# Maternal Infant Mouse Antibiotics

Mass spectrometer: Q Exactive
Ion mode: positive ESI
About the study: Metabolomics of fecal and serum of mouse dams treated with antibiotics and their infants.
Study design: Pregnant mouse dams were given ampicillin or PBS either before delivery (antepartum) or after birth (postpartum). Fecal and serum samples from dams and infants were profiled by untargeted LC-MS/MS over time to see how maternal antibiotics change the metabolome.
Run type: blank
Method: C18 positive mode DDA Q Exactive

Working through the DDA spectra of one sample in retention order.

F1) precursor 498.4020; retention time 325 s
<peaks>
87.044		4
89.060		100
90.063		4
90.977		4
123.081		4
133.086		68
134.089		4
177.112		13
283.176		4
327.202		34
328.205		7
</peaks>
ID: Ion C25H56NO8+, likely [M+NH4]+ of C25H52O8; structure open.
Ranked candidates for C25H52O8 [M+NH4]+: CCCCCCCCCCCOCCOCCOCCOCCOCCOCCOCCO (10%); CCCCCCCCCC(C)OCCOCCOCCOCCOCCOCCOCCO (in silico) (3%); not listed (87%)
Peaks: 89.060: C4H9O2+; 133.086: C6H13O3+; 177.112: C8H17O4+; 283.176: C12H27O7+; 327.202: C14H31O8+ (C11H25N lost)

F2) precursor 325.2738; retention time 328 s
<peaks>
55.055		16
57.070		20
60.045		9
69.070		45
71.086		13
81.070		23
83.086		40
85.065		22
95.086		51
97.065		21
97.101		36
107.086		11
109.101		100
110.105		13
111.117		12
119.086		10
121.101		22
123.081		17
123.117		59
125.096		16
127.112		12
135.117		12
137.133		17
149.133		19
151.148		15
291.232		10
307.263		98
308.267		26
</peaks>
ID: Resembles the [M+H-H2O]+ spectrum of FA 16:1 (m/z 237.2213); the precursor differs by +C4H8O2. Ion formula C20H37O3+. The link is tentative.
Peaks: 55.055: C4H7+; 57.070: C4H9+; 69.070: C5H9+; 71.086: C5H11+; 81.070: C6H9+; 83.086: C6H11+; 85.065: C5H9O+; 95.086: C7H11+; 97.065: C6H9O+; 97.101: C7H13+; 107.086: C8H11+; 109.101: C8H13+; 111.117: C8H15+; 119.086: C9H11+; 121.101: C9H13+; 123.117: C9H15+; 125.096: C8H13O+; 135.117: C10H15+ (C10H22O3 lost); 137.133: C10H17+ (C10H20O3 lost); 149.133: C11H17+ (C9H20O3 lost); 307.263: C20H35O2+ (H2O lost)

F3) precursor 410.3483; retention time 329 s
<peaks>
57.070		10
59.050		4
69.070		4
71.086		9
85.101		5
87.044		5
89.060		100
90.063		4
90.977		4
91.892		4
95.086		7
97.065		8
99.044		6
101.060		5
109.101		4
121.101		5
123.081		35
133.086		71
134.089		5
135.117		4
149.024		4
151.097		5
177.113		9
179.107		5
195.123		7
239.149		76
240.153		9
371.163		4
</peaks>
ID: Ion C21H48NO6+, likely [M+NH4]+ of C21H44O6; structure open.
Ranked candidates for C21H44O6 [M+NH4]+: 2-[2-[2-[2-(2-undecoxyethoxy)ethoxy]ethoxy]ethoxy]ethanol, CCCCCCCCCCCOCCOCCOCCOCCOCCO (23%); CCCCCCCCCC(C)OCCOCCOCCOCCOCCO (13%); not listed (64%)
Peaks: 57.070: C4H9+; 71.086: C5H11+; 85.101: C6H13+; 87.044: C4H7O2+; 95.086: C7H11+; 97.065: C6H9O+; 99.044: C5H7O2+; 101.060: C5H9O2+; 121.101: C9H13+; 135.117: C10H15+; 151.097: C6H15O4+; 179.107: C11H15O2+; 195.123: C8H19O5+; 239.149: C10H23O6+ (C11H25N lost)

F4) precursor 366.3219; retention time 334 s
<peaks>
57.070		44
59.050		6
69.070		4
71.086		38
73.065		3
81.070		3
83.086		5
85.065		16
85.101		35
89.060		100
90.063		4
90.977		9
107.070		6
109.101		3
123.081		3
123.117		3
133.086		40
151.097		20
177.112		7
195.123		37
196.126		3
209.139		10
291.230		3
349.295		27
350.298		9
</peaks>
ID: Ion C19H44NO5+, likely [M+NH4]+ of C19H40O5; structure open.
Ranked candidates for C19H40O5 [M+NH4]+: 2-[2-[2-(2-undecoxyethoxy)ethoxy]ethoxy]ethanol, CCCCCCCCCCCOCCOCCOCCOCCO (50%); 2-[2-[2-[2-(9-methyldecoxy)ethoxy]ethoxy]ethoxy]ethanol, CC(C)CCCCCCCCOCCOCCOCCOCCO (4%); not listed (46%)
Peaks: 57.070: C4H9+; 59.050: C3H7O+; 71.086: C5H11+; 83.086: C6H11+; 85.065: C5H9O+; 85.101: C6H13+; 107.070: C4H11O3+; 151.097: C6H15O4+; 195.123: C8H19O5+ (C11H25N lost); 209.139: C9H21O5+ (C10H23N lost); 349.295: C19H41O5+ (NH3 lost)

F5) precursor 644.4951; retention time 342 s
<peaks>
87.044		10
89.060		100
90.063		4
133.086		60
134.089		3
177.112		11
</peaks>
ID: Level 3: related to the [M+NH4]+ ion of Polidocanol, CCCCCCCCCCCCOCCOCCOCCOCCOCCOCCOCCOCCOCCO, with +C2H4O (+44.0262 Da). Ion C32H70NO11+, neutral C32H66O11. The scaffold is a hypothesis.
Peaks: 87.044: C4H7O2+; 89.060: C4H9O2+; 133.086: C6H13O3+; 177.112: C8H17O4+

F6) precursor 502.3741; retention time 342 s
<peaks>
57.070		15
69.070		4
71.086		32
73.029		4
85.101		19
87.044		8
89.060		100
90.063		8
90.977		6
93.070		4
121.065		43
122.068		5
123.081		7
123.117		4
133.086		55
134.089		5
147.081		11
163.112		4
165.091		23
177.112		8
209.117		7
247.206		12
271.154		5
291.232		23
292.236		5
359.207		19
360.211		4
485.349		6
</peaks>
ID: The ion is C27H52NO7+. Class: Benzene and substituted derivatives.
Peaks: 57.070: C4H9+; 69.070: C5H9+; 71.086: C5H11+; 73.029: C3H5O2+; 85.101: C6H13+; 87.044: C4H7O2+; 121.065: C8H9O+; 147.081: C10H11O+; 163.112: C11H15O+; 165.091: C10H13O2+; 209.117: C12H17O3+; 247.206: C17H27O+; 271.154: C14H23O5+; 359.207: C18H31O7+ (C9H21N lost); 485.349: C27H49O7+ (NH3 lost)

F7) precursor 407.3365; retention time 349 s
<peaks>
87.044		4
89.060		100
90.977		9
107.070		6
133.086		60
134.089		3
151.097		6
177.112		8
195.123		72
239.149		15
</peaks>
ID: Level 3: C22H46O6 | [M+H]+ | Laureth-5 or isomer | C(CCCCCCCCC)CCOCCOCCOCCOCCOCCO Branching and double-bond position are not determined by this spectrum.
Peaks: 151.097: C6H15O4+; 195.123: C8H19O5+; 239.149: C10H23O6+ (C12H24 lost)

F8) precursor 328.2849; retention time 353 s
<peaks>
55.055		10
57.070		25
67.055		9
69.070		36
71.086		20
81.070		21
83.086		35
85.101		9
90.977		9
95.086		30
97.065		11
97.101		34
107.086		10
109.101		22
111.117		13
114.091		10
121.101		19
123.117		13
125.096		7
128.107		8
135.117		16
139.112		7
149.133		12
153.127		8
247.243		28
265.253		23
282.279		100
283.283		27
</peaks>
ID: The ion is C19H38NO3+.
Peaks: 55.055: C4H7+; 57.070: C4H9+; 67.055: C5H7+; 69.070: C5H9+; 71.086: C5H11+; 81.070: C6H9+; 83.086: C6H11+; 85.101: C6H13+; 95.086: C7H11+; 97.065: C6H9O+; 97.101: C7H13+; 107.086: C8H11+; 109.101: C8H13+; 111.117: C8H15+; 114.091: C6H12NO+; 121.101: C9H13+; 123.117: C9H15+; 125.096: C8H13O+; 128.107: C7H14NO+; 135.117: C10H15+ (C9H23NO3 lost); 139.112: C9H15O+ (C10H23NO2 lost); 149.133: C11H17+ (C8H21NO3 lost); 153.127: C10H17O+ (C9H21NO2 lost); 247.243: C18H31+ (CH7NO3 lost); 265.253: C18H33O+ (CH5NO2 lost); 282.279: C18H36NO+ (CH2O2 lost)

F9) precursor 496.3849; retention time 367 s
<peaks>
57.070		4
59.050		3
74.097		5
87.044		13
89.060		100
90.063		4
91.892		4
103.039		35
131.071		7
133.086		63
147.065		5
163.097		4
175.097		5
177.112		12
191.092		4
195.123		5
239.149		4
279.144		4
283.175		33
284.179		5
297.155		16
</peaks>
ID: Ion C25H54NO8+, likely [M+NH4]+ of C25H50O8; structure open. Class: Carboxylic acids and derivatives.
Ranked candidates for C25H50O8 [M+NH4]+: CCCCCCCCCCCCCOCCOCCOCCOCCOCCOCC(=O)O (7%); CCCCCCCCCCCCCOC(=O)COCCOCCOCCOCCOCCO (in silico) (3%); not listed (90%)
Peaks: 87.044: C4H7O2+; 89.060: C4H9O2+; 103.039: C4H7O3+; 131.071: C6H11O3+; 133.086: C6H13O3+; 147.065: C6H11O4+; 175.097: C8H15O4+; 177.112: C8H17O4+; 195.123: C8H19O5+; 283.175: C12H27O7+; 297.155: C12H25O8+ (C13H29N lost)

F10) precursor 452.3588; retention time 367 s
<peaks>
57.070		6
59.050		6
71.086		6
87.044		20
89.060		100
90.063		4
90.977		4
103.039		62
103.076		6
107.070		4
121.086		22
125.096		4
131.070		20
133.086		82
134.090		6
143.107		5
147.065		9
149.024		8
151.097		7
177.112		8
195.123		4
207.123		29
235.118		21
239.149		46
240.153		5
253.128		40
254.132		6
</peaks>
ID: Ion C23H50NO7+, likely [M+NH4]+ of C23H46O7; structure open.
Ranked candidates for C23H46O7 [M+NH4]+: CCCCCCCCCCCCCOCCOCCOCCOCCOCC(=O)O (30%); CCCCCCCCCCCCCOC(=O)COCCOCCOCCOCCO (18%); not listed (52%)
Peaks: 57.070: C4H9+; 59.050: C3H7O+; 71.086: C5H11+; 87.044: C4H7O2+; 89.060: C4H9O2+; 103.039: C4H7O3+; 103.076: C5H11O2+; 121.086: C5H13O3+; 125.096: C8H13O+; 131.070: C6H11O3+; 133.086: C6H13O3+; 143.107: C8H15O2+; 147.065: C6H11O4+; 151.097: C6H15O4+; 177.112: C8H17O4+; 207.123: C9H19O5+; 235.118: C10H19O6+; 239.149: C10H23O6+; 253.128: C10H21O7+ (C13H29N lost)

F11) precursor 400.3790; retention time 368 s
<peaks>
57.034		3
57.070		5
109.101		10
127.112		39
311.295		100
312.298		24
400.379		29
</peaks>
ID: The ion is C24H50NO3+.
Ranked candidates for C24H50NO3 [M]+: 2-hydroxyethyl-dimethyl-(2-octadecanoyloxyethyl)azanium, CCCCCCCCCCCCCCCCCC(=O)OCC[N+](C)(C)CCO (46%); not listed (54%)
Peaks: 57.070: C4H9+; 109.101: C8H13+; 127.112: C8H15O+; 311.295: C20H39O2+ (C4H11NO lost); 400.379: C24H50NO3+ precursor

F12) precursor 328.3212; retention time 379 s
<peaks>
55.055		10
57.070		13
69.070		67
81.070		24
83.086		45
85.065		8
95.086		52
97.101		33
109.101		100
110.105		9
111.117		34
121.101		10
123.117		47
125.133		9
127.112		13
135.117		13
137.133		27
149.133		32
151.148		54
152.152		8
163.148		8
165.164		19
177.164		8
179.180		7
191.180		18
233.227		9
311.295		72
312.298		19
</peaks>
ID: Ion C20H42NO2+, likely [M+NH4]+ of C20H38O2; structure open.
Peaks: 55.055: C4H7+; 57.070: C4H9+; 69.070: C5H9+; 81.070: C6H9+; 83.086: C6H11+; 85.065: C5H9O+; 95.086: C7H11+; 97.101: C7H13+; 109.101: C8H13+; 111.117: C8H15+; 121.101: C9H13+; 123.117: C9H15+; 125.133: C9H17+; 127.112: C8H15O+; 135.117: C10H15+ (C10H27NO2 lost); 137.133: C10H17+ (C10H25NO2 lost); 149.133: C11H17+ (C9H25NO2 lost); 151.148: C11H19+ (C9H23NO2 lost); 163.148: C12H19+ (C8H23NO2 lost); 165.164: C12H21+ (C8H21NO2 lost); 177.164: C13H21+ (C7H21NO2 lost); 179.180: C13H23+ (C7H19NO2 lost); 233.227: C17H29+ (C3H13NO2 lost); 311.295: C20H39O2+ (NH3 lost)

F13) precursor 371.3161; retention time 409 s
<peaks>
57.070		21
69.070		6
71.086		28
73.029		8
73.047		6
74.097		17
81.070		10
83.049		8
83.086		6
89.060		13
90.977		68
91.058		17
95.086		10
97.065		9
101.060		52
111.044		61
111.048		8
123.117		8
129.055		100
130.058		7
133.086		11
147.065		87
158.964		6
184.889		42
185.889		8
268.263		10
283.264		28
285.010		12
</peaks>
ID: The ion is C22H43O4+.
Peaks: 57.070: C4H9+; 69.070: C5H9+; 71.086: C5H11+; 73.029: C3H5O2+; 81.070: C6H9+; 83.049: C5H7O+; 83.086: C6H11+; 95.086: C7H11+; 97.065: C6H9O+; 101.060: C5H9O2+; 111.044: C6H7O2+; 123.117: C9H15+; 129.055: C6H9O3+; 147.065: C6H11O4+; 283.264: C18H35O2+ (C4H8O2 lost)

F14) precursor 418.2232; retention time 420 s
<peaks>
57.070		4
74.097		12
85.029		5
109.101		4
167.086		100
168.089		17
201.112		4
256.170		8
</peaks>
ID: The ion is C23H32NO6+. Class: Benzene and substituted derivatives.
Peaks: 74.097: C4H12N+; 85.029: C4H5O2+; 167.086: C13H11+; 256.170: C17H22NO+ (C6H10O5 lost)

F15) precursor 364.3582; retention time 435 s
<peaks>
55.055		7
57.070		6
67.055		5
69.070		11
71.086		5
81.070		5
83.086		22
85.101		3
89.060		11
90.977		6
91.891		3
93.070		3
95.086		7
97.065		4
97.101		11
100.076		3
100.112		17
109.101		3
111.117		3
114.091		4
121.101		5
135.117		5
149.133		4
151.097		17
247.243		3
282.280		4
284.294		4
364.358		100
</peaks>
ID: The ion is C24H46NO+.
Peaks: 55.055: C4H7+; 57.070: C4H9+; 67.055: C5H7+; 69.070: C5H9+; 71.086: C5H11+; 81.070: C6H9+; 83.086: C6H11+; 85.101: C6H13+; 93.070: C7H9+; 95.086: C7H11+; 97.065: C6H9O+; 97.101: C7H13+; 100.076: C5H10NO+; 100.112: C6H14N+; 109.101: C8H13+; 111.117: C8H15+; 114.091: C6H12NO+; 121.101: C9H13+; 135.117: C10H15+; 149.133: C11H17+; 247.243: C18H31+ (C6H15NO lost); 282.280: C18H36NO+ (C6H10 lost); 284.294: C18H38NO+ (C6H8 lost); 364.358: C24H46NO+ precursor

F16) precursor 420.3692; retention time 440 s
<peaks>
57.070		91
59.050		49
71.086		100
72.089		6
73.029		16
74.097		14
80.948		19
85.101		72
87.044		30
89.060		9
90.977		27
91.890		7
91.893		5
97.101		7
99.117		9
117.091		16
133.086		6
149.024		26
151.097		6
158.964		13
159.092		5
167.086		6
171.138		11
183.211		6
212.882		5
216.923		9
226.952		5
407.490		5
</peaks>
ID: Ion C23H50NO5+, likely [M+NH4]+ of C23H46O5; structure open.
Peaks: 57.070: C4H9+; 59.050: C3H7O+; 71.086: C5H11+; 73.029: C3H5O2+; 85.101: C6H13+; 87.044: C4H7O2+; 97.101: C7H13+; 99.117: C7H15+; 117.091: C6H13O2+; 151.097: C6H15O4+; 171.138: C10H19O2+; 183.211: C13H27+

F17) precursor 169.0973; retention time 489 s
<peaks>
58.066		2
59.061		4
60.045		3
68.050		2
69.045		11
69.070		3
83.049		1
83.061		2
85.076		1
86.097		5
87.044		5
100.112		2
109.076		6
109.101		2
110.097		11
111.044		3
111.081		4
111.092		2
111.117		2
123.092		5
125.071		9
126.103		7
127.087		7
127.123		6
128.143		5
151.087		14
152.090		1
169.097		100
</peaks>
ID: Ion C8H13N2O2+, likely [M+H]+ of C8H12N2O2; structure open.
Peaks: 58.066: C3H8N+ (C5H5NO2 lost); 59.061: C2H7N2+ (C6H6O2 lost); 60.045: C2H6NO+ (C6H7NO lost); 68.050: C4H6N+ (C4H7NO2 lost); 69.045: C3H5N2+ (C5H8O2 lost); 69.070: C5H9+ (C3H4N2O2 lost); 83.049: C5H7O+ (C3H6N2O lost); 83.061: C4H7N2+ (C4H6O2 lost); 85.076: C4H9N2+ (C4H4O2 lost); 86.097: C5H12N+ (C3HNO2 lost); 87.044: C4H7O2+ (C4H6N2 lost); 109.076: C6H9N2+ (C2H4O2 lost); 110.097: C7H12N+ (CHNO2 lost); 111.044: C6H7O2+ (C2H6N2 lost); 111.081: C7H11O+ (CH2N2O lost); 111.092: C6H11N2+ (C2H2O2 lost); 125.071: C6H9N2O+ (C2H4O lost); 127.087: C6H11N2O+ (C2H2O lost); 151.087: C8H11N2O+ (H2O lost); 169.097: C8H13N2O2+ precursor
